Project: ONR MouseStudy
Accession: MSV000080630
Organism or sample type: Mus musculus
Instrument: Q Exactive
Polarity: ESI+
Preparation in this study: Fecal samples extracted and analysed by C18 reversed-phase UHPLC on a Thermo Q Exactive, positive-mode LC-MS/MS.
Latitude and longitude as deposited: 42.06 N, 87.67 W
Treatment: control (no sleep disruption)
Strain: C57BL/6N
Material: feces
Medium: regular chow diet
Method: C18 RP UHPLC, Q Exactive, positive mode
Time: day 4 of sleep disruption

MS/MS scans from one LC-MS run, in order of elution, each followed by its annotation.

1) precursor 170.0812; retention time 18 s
[72.0447,5] C3H6NO+
[73.0288,6] C3H5O2+
[84.0446,5] C4H6NO+
[84.0810,10] C5H10N+
[89.0711,8]
[96.0686,5]
[100.0758,11] C5H10NO+
[100.1122,6]
[108.0445,20] C6H6NO+
[110.0715,7]
[119.0182,6]
[124.0063,5]
[124.0870,6]
[125.0711,16]
[126.0551,23] C6H8NO2+
[128.0203,9]
[134.0602,6] C8H8NO+
[142.0351,5]
[142.1466,8]
[152.0708,68] C8H10NO2+
[153.0756,7]
[170.0812,100] C8H12NO3+ (precursor)
Identity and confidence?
Composition C8H12NO3+; not identified further.

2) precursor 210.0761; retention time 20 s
[70.0655,4] C4H8N+
[72.0447,8] C3H6NO+
[84.0810,9]
[85.0286,4] C4H5O2+
[86.0966,4]
[87.0442,14] C4H7O2+
[96.0445,11] C5H6NO+
[97.0284,4] C5H5O2+
[108.0445,3] C6H6NO+
[120.0809,4] C8H10N+
[124.0394,17] C6H6NO2+
[148.0758,3] C9H10NO+
[150.0554,5] C8H8NO2+
[151.0627,3] C8H9NO2+•
[164.0706,9] C9H10NO2+
[166.0499,5] C8H8NO3+
[167.0815,3]
[172.9531,4]
[183.0766,3]
[186.9680,8]
[194.0445,3] C9H8NO4+
[210.0763,100] C10H12NO4+ (precursor)
What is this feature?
Composition C10H12NO4+; not identified further.

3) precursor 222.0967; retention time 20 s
[58.0656,14] C3H8N+
[60.0449,17] C2H6NO+
[70.0655,8] C4H8N+
[72.0811,8] C4H10N+
[74.0603,13] C3H8NO+
[84.0446,25] C4H6NO+
[84.0810,15] C5H10N+
[96.0444,10] C5H6NO+
[97.0285,9] C5H5O2+
[98.0601,13] C5H8NO+
[119.0492,15]
[126.0551,75] C6H8NO2+
[127.0390,6] C6H7O3+
[138.0551,100] C7H8NO2+
[139.0586,8]
[144.0656,54] C6H10NO3+
[158.0815,7] C7H12NO3+
[168.0657,27] C8H10NO3+
[178.1228,15]
[186.0762,35] C8H12NO4+
[204.0870,29] C8H14NO5+
[222.0965,6] C8H16NO6+ (precursor)
What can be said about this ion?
Ion C8H16NO6+, likely [M+H]+ of C8H15NO6; structure open. Class: Organooxygen compounds.

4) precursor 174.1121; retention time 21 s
[55.9350,13]
[60.0449,23] C2H6NO+
[60.0562,32]
[70.0655,53] C4H8N+
[72.0811,100] C4H10N+
[84.0446,12] C4H6NO+
[84.0810,22] C5H10N+
[86.0966,16] C5H12N+
[105.9349,20]
[114.0551,37] C5H8NO2+
[116.0707,40] C5H10NO2+
[118.0863,20] C5H12NO2+
[123.9455,17]
[128.0707,74] C6H10NO2+
[128.1070,70] C7H14NO+
[128.9508,43]
[129.1022,31]
[130.0864,15] C6H12NO2+
[146.9614,27]
[156.0657,27]
[156.1021,12] C8H14NO2+
[174.1122,82] C8H16NO3+ (precursor)
Best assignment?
Ion C8H16NO3+, likely [M+H]+ of C8H15NO3; structure open.

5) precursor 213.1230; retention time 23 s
[70.0655,100] C4H8N+
[71.0688,5]
[84.0809,12] C5H10N+
[87.0442,12] C4H7O2+
[108.0444,7] C6H6NO+
[116.0707,27] C5H10NO2+
[120.0808,4] C8H10N+
[126.0551,13] C6H8NO2+
[168.0656,12] C8H10NO3+
[170.0449,8]
[194.0811,10]
[196.0606,6]
[213.1235,63] C10H17N2O3+ (precursor)
Identity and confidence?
Composition C10H17N2O3+; not identified further. Class: Carboxylic acids and derivatives.

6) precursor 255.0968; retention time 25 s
[70.0655,24] C4H8N+
[84.0810,62] C5H10N+
[85.0287,13] C4H5O2+
[86.0966,21] C5H12N+
[87.0444,13] C4H7O2+
[110.0714,15]
[118.0651,19] C8H8N+
[120.0811,15] C8H10N+
[123.0550,13] C6H7N2O+
[126.0223,21]
[126.0551,37] C6H8NO2+
[130.0864,18] C6H12NO2+
[136.0758,13] C8H10NO+
[150.0550,13] C8H8NO2+
[162.0550,15] C9H8NO2+
[194.0446,14] C9H8NO4+
[195.1130,28]
[208.0608,100] C10H10NO4+
[209.0646,17]
[238.0710,18] C11H12NO5+
[238.1073,13]
[255.0957,66] C11H15N2O5+ (precursor)
Which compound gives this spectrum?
Best ion formula, uncertain: C11H15N2O5+.

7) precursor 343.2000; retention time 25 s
[70.0655,100] C4H8N+
[72.0812,19] C4H10N+
[84.0446,17] C4H6NO+
[84.0810,61] C5H10N+
[86.0965,17] C5H12N+
[100.0755,11] C5H10NO+
[101.0711,54] C4H9N2O+
[110.0715,11] C5H8N3+
[114.0914,14] C6H12NO+
[116.0707,31] C5H10NO2+
[129.1023,55] C6H13N2O+
[130.0865,18] C6H12NO2+
[147.1129,11] C6H15N2O2+
[193.0969,12] C10H13N2O2+
[210.1249,27] C10H16N3O2+
[211.1078,87] C10H15N2O3+
[226.1194,22] C10H16N3O3+
[227.1024,26] C10H15N2O4+
[228.1344,35] C10H18N3O3+
[244.1299,17] C10H18N3O4+
[245.1137,17] C10H17N2O5+
[343.1981,36] C15H27N4O5+ (precursor)
Annotation?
Ion C15H27N4O5+, likely [M+H]+ of C15H26N4O5; structure open. Class: Carboxylic acids and derivatives.

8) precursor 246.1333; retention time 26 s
[70.0655,44] C4H8N+
[72.0812,41] C4H10N+
[84.0447,10] C4H6NO+
[84.0810,28] C5H10N+
[86.0966,100] C5H12N+
[87.0315,7]
[116.0708,9] C5H10NO2+
[118.0862,14] C5H12NO2+
[129.1022,15]
[130.0865,11] C6H12NO2+
[131.0578,17]
[148.0607,7] C5H10NO4+
[182.0813,10] C9H12NO3+
[182.1174,15] C10H16NO2+
[183.1125,13]
[184.0973,7] C9H14NO3+
[200.1282,70] C10H18NO3+
[201.1219,22]
[218.1386,10] C10H20NO4+
[228.1221,27] C11H18NO4+
[229.1181,10]
[246.1335,32] C11H20NO5+ (precursor)
What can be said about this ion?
Composition C11H20NO5+; not identified further. Class: Carboxylic acids and derivatives.

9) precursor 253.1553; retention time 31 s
[70.0655,40] C4H8N+
[72.0811,76] C4H10N+
[84.0810,54] C5H10N+
[86.0966,39] C5H12N+
[104.1071,28] C5H14NO+
[113.9639,12]
[120.0808,86] C8H10N+
[123.0441,26] C7H7O2+
[129.1023,19] C6H13N2O+
[130.0863,17] C6H12NO2+
[136.0757,23] C8H10NO+
[137.0456,15]
[147.1130,13] C6H15N2O2+
[165.0546,40] C9H9O3+
[182.0811,25] C9H12NO3+
[206.1175,25] C12H16NO2+
[208.0962,15] C11H14NO3+
[235.1426,17] C13H19N2O2+
[236.0662,13]
[236.1279,89] C13H18NO3+
[237.1328,19]
[253.1546,100] C13H21N2O3+ (precursor)
Identity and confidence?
Ion C13H21N2O3+, likely [M+H]+ of C13H20N2O3; structure open.
Chance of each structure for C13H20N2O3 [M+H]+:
- 27% NCCCCNC(Cc1ccc(O)cc1)C(=O)O
- 8% N-(4-aminobutyl)-3-(3,4-dihydroxyphenyl)propanimidic acid, NCCCCNC(=O)CCc1ccc(O)c(O)c1
- 4% NCCCCNC(=O)C(O)Cc1ccc(O)cc1 (in silico)
- 61% something else

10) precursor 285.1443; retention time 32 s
[70.0655,100] C4H8N+
[72.0810,26] C4H10N+
[84.0447,9] C4H6NO+
[84.0809,39] C5H10N+
[86.0965,39] C5H12N+
[98.0602,67] C5H8NO+
[110.0713,23]
[116.0709,26] C5H10NO2+
[124.0758,16] C7H10NO+
[129.1019,12] C6H13N2O+
[130.0865,12] C6H12NO2+
[141.1021,16] C7H13N2O+
[152.0708,20] C8H10NO2+
[156.0776,9]
[169.0970,12] C8H13N2O2+
[176.0707,19] C10H10NO2+
[187.1072,15] C8H15N2O3+
[215.1395,25] C10H19N2O3+
[222.1123,33] C12H16NO3+
[235.1072,22] C12H15N2O3+
[238.1551,19]
[269.1129,79] C12H17N2O5+
Annotation?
Best ion formula, uncertain: C13H21N2O5+.

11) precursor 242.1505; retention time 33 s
[70.0655,46] C4H8N+
[72.0811,17] C4H10N+
[74.0603,10] C3H8NO+
[83.0606,71] C4H7N2+
[84.0446,53] C4H6NO+
[84.0810,46] C5H10N+
[86.0966,100] C5H12N+
[87.0444,12] C4H7O2+
[127.0503,23] C5H7N2O2+
[128.0320,18]
[129.0659,25] C5H9N2O2+
[129.1023,20] C6H13N2O+
[130.0860,10] C6H12NO2+
[132.1018,24] C6H14NO2+
[153.0527,11] C6H7N3O2+•
[156.0287,11]
[175.1190,13]
[187.1438,19] C9H19N2O2+
[196.1452,27] C10H18N3O+
[197.1287,59] C10H17N2O2+
[224.0908,24]
[242.1506,69] C11H20N3O3+ (precursor)
What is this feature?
Composition C11H20N3O3+; not identified further. Class: Carboxylic acids and derivatives.

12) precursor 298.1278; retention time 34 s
[70.0656,14] C4H8N+
[72.0810,14] C4H10N+
[84.0810,40] C5H10N+
[86.0969,13] C5H12N+
[91.0543,13] C7H7+
[110.0714,10]
[120.0809,41] C8H10N+
[130.0866,18] C6H12NO2+
[131.0580,14]
[132.0809,17] C9H10N+
[144.0809,11] C10H10N+
[166.0867,11] C9H12NO2+
[192.1016,29] C11H14NO2+
[198.0914,10] C13H12NO+
[216.1024,14] C13H14NO2+
[234.1128,100] C13H16NO3+
[235.1173,15]
[252.1239,11] C13H18NO4+
[262.1075,65] C14H16NO4+
[263.1105,14]
[280.1176,100] C14H18NO5+
[281.1220,19]
What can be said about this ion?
Ion C14H20NO6+, likely [M+H]+ of C14H19NO6; structure open. Class: Carboxylic acids and derivatives.
Chance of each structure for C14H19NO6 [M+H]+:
- 24% O=C(O)C(Cc1ccccc1)NCC1(O)OCC(O)C1O
- 19% O=C(O)C(Cc1ccccc1)NCC(=O)C(O)C(O)CO
- 57% something else

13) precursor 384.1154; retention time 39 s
[70.0655,11] C4H8N+
[84.0809,25] C5H10N+
[86.0966,7] C5H12N+
[110.0717,5] C5H8N3+
[116.0709,6] C5H10NO2+
[130.0863,14] C6H12NO2+
[136.0616,6]
[136.0758,18] C8H10NO+
[140.0684,6]
[156.0644,4]
[162.0765,8]
[234.0623,7]
[246.0947,6]
[252.0725,100] C9H10N5O4+ (*n1cnc2c(NC(CC(=O)O)C(=O)O)ncnc21)
[253.0747,6]
[384.1155,16] C14H18N5O8+ (precursor)
What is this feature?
[M+H]+ of C14H17N5O8: S-N6-succinyladenosine, O=C(O)CC(Nc1ncnc2c1ncn2C1OC(CO)C(O)C1O)C(=O)O.
Chance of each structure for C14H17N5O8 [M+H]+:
- 90% S-N6-succinyladenosine, O=C(O)CC(Nc1ncnc2c1ncn2C1OC(CO)C(O)C1O)C(=O)O
- 10% something else

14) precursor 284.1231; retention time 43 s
[70.0655,16] C4H8N+
[72.0812,13] C4H10N+
[84.0447,5] C4H6NO+
[84.0811,24] C5H10N+
[86.0967,20] C5H12N+
[110.0714,16] C5H8N3+
[130.0865,8] C6H12NO2+
[134.0961,6] C9H12N+
[146.0603,22] C9H8NO+
[156.0771,12] C6H10N3O2+
[188.0707,100] C11H10NO2+
[203.0813,33] C11H11N2O2+
[205.0973,19] C11H13N2O2+
[221.0931,15] C11H13N2O3+
[238.1198,6] C11H16N3O3+
[241.1193,5] C11H17N2O4+
[242.0345,6]
[249.0871,90] C12H13N2O4+
[250.0892,12]
[265.1039,5]
[267.0970,26] C12H15N2O5+
[284.1229,16] C12H18N3O5+ (precursor)
Best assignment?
Best ion formula, uncertain: C12H18N3O5+.

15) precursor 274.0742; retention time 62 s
[72.0812,21] C4H10N+
[84.0810,11] C5H10N+
[84.9600,7]
[86.0965,16] C5H12N+
[107.0492,9] C7H7O+
[115.0867,17]
[116.0706,4] C5H10NO2+
[121.0649,59] C8H9O+
[126.0221,100] C2H8NO3S+
[130.1221,7]
[132.1021,8]
[143.0822,9]
[149.0599,88] C9H9O2+
[232.9284,21]
[250.9393,12]
Annotation?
Ion C11H16NO5S+, likely [M+H]+ of C11H15NO5S; structure open. Class: Fatty Acyls.
Chance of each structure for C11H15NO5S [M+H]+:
- 19% O=C(CCc1cccc(O)c1)NCCS(=O)(=O)O (in silico)
- 81% something else

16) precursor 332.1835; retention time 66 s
[70.0656,28] C4H8N+
[72.0811,46] C4H10N+
[84.0444,9] C4H6NO+
[84.0809,28] C5H10N+
[86.0966,84] C5H12N+
[102.0551,63] C4H8NO2+
[114.0546,7] C5H8NO2+
[116.0710,10] C5H10NO2+
[123.0436,14] C7H7O2+
[128.0703,12] C6H10NO2+
[129.1019,11] C6H13N2O+
[130.0856,9] C6H12NO2+
[132.1017,33] C6H14NO2+
[149.0592,9] C9H9O2+
[155.0814,41] C7H11N2O2+
[173.0923,100] C7H13N2O3+
[174.0960,8]
[199.1796,10] C11H23N2O+
[201.0872,70] C8H13N2O4+
[202.0871,14] C12H12NO2+
[243.1354,9] C11H19N2O4+
[297.1125,9]
What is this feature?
Ion C14H26N3O6+, likely [M+H]+ of C14H25N3O6; structure open.

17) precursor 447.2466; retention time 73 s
[72.0812,66] C4H10N+
[79.0379,4]
[86.0966,100] C5H12N+
[102.0553,8] C4H8NO2+
[116.0704,6] C5H10NO2+
[140.0690,4]
[201.1235,36] C9H17N2O3+
[205.1609,4]
[215.1386,6] C10H19N2O3+
[219.1337,28] C9H19N2O4+
[220.1370,5]
[229.1186,60] C10H17N2O4+
[230.1210,4]
[247.7381,5]
[375.0861,5]
[380.9676,5]
Identity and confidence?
Ion C19H35N4O8+, likely [M+H]+ of C19H34N4O8; structure open. Class: Polypeptides.
Chance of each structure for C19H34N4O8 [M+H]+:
- 16% CCC(C)C(NC(=O)C(CCC(=O)O)NC(=O)C(N)C(C)C)C(=O)NC(CO)C(=O)O (in silico)
- 84% something else

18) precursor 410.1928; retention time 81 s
[70.0654,23] C4H8N+
[72.0811,100] C4H10N+
[84.0447,7] C4H6NO+
[84.0809,9] C5H10N+
[86.0964,8] C5H12N+
[102.0552,10] C4H8NO2+
[120.0810,6] C8H10N+
[126.0553,10] C6H8NO2+
[136.0757,11] C8H10NO+
[140.0681,5]
[182.0810,7] C9H12NO3+
[183.1137,6] C9H15N2O2+
[201.1236,53] C9H17N2O3+
[229.1191,35] C10H17N2O4+
[247.1074,8] C13H15N2O3+
[293.1139,11] C14H17N2O5+
What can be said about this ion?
Ion C19H28N3O7+, likely [M+H]+ of C19H27N3O7; structure open. Class: Polypeptides.
Chance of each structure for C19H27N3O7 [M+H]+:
- 48% Val-Glu-Tyr, CC(C)C(N)C(=O)NC(CCC(=O)O)C(=O)NC(Cc1ccc(O)cc1)C(=O)O
- 8% Glu-Val-Tyr, CC(C)C(NC(=O)C(N)CCC(=O)O)C(=O)NC(Cc1ccc(O)cc1)C(=O)O
- 44% something else

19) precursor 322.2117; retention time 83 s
[60.0562,9]
[70.0655,9] C4H8N+
[72.0811,12] C4H10N+
[82.9683,2]
[84.0447,3] C4H6NO+
[84.0810,12] C5H10N+
[86.0965,16] C5H12N+
[120.0809,4] C8H10N+
[129.1020,2] C6H13N2O+
[144.0809,5] C10H10N+
[151.1231,12] C9H15N2+
[162.0544,3] C9H8NO2+
[221.0488,3]
[235.1817,4] C14H23N2O+
[260.1011,3]
[276.2071,2] C16H26N3O+
[278.1136,12]
[278.2228,16] C16H28N3O+
[280.2015,5] C15H26N3O2+
[322.2122,100] C17H28N3O3+ (precursor)
Which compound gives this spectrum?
Composition C17H28N3O3+; not identified further.

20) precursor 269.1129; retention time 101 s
[70.0654,20] C4H8N+
[72.0811,6] C4H10N+
[82.0653,7] C5H8N+
[84.0809,52] C5H10N+
[86.0965,34] C5H12N+
[110.0712,14]
[116.0707,7] C5H10NO2+
[120.0805,8] C8H10N+
[130.0865,15] C6H12NO2+
[134.0963,70] C9H12N+
[156.0770,17]
[161.1073,49] C10H13N2+
[162.1111,7]
[178.0863,82] C10H12NO2+
[179.0886,11]
[197.1288,15] C10H17N2O2+
[205.0974,100] C11H13N2O2+
[206.1006,16]
[223.1076,13] C11H15N2O3+
[242.1975,8]
[251.1272,7]
[269.1117,15] C12H17N2O5+ (precursor)
What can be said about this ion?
Ion C12H17N2O5+, likely [M+H]+ of C12H16N2O5; structure open. Class: Carboxylic acids and derivatives.
Chance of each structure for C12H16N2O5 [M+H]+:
- 18% NC(CCCCn1c(C=O)ccc1C(=O)O)C(=O)O (in silico)
- 82% something else

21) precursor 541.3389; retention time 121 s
[70.0655,7] C4H8N+
[72.0812,5] C4H10N+
[84.0808,10] C5H10N+
[86.0964,6] C5H12N+
[98.0963,6] C6H12N+
[112.1121,33] C7H14N+
[129.1386,27] C7H17N2+
[151.0755,10] C9H11O2+
[155.1179,8] C8H15N2O+
[191.0702,100] C11H11O3+
[192.0739,10]
[206.1179,6] C12H16NO2+
[247.1436,7] C14H19N2O2+
[248.1277,21] C14H18NO3+
[319.2018,8] C18H27N2O3+
[362.2439,8] C20H32N3O3+
[377.2549,14] C20H33N4O3+
[541.3385,75] C30H45N4O5+ (precursor)
Best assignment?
Ion C30H45N4O5+, likely [M+H]+ of C30H44N4O5; structure open.

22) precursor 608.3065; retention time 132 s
[70.0654,28] C4H8N+
[72.0811,19] C4H10N+
[86.0965,100] C5H12N+
[87.0557,5] C3H7N2O+
[120.0809,39] C8H10N+
[130.0653,7] C9H8N+
[136.0759,7] C8H10NO+
[145.0610,4] C5H9N2O3+
[157.1336,13] C8H17N2O+
[175.0863,11] C10H11N2O+
[177.0547,16] C10H9O3+
[185.1288,13] C9H17N2O2+
[216.0971,6] C8H14N3O4+
[217.0973,14] C12H13N2O2+
[234.1240,68] C12H16N3O2+
[235.1274,5]
[262.1183,48] C13H16N3O3+
[309.0952,6]
[316.1655,15] C17H22N3O3+
[358.1752,7] C19H24N3O4+
[375.2030,57]
[376.2043,16]
Identity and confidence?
Ion C27H42N7O9+, likely [M+H]+ of C27H41N7O9; structure open. Class: Polypeptides.

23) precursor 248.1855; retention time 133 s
[93.0702,4] C7H9+
[124.0870,14]
[133.1013,8] C10H13+
[135.1169,100] C10H15+
[136.1203,11]
[149.1327,5] C11H17+
[177.1276,13] C12H17O+
[195.1382,21] C12H19O2+
[196.1412,4]
[213.1481,7] C12H21O3+
Identity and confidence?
Ion C12H26NO4+, likely [M+NH4]+ of C12H22O4; structure open.

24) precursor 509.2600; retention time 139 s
[70.0654,36] C4H8N+
[72.0811,17] C4H10N+
[74.0603,33] C3H8NO+
[84.0445,10] C4H6NO+
[84.0809,12] C5H10N+
[86.0965,51] C5H12N+
[102.0548,19] C4H8NO2+
[120.0808,100] C8H10N+
[121.0840,9]
[132.1020,18] C6H14NO2+
[136.0757,12] C8H10NO+
[169.1332,5] C9H17N2O+
[185.0922,10] C8H13N2O3+
[186.0923,9] C12H12NO+
[187.1447,9] C9H19N2O2+
[213.0867,5] C9H13N2O4+
[215.1398,16] C10H19N2O3+
[233.1494,51] C10H21N2O4+
[249.1235,42] C13H17N2O3+
[277.1178,27] C14H17N2O4+
[326.1712,9] C15H24N3O5+
[378.1660,8] C18H24N3O6+
What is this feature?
Ion C24H37N4O8+, likely [M+H]+ of C24H36N4O8; structure open.

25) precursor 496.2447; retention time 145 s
[70.0655,6] C4H8N+
[72.0812,9] C4H10N+
[84.0809,4] C5H10N+
[86.0965,6] C5H12N+
[112.1122,5] C7H14N+
[120.0809,4] C8H10N+
[121.0648,5] C8H9O+
[147.0438,4] C9H7O2+
[149.0599,12] C9H9O2+
[175.0391,15] C10H7O3+
[191.0342,4] C10H7O4+
[232.0965,5] C13H14NO3+
[268.0726,3] C14H10N3O3+
[325.1069,12] C19H17O5+
[350.1042,3] C20H16NO5+
[351.0851,9] C20H15O6+
[408.1441,37] C23H22NO6+
[409.1476,10]
[425.1721,4] C23H25N2O6+
[478.2330,4] C27H32N3O5+
[479.2213,5] C27H31N2O6+
[496.2442,100] C27H34N3O6+ (precursor)
Best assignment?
Ion C27H34N3O6+, likely [M+H]+ of C27H33N3O6; structure open.
Chance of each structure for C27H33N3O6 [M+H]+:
- 7% COc1ccc2cc1Oc1cc(cc(OC)c1O)C=CC(=O)NCCCCNCCCNC(=O)C=C2
- 5% COc1cc2ccc1Oc1cc(cc(OC)c1O)C=CC(=O)NCCCCNCCCNC(=O)C=C2 (in silico)
- 4% COc1c2ccc(c1OC)Oc1cc(ccc1O)C=CC(=O)NCCCNCCCCNC(=O)C=C2
- 84% something else
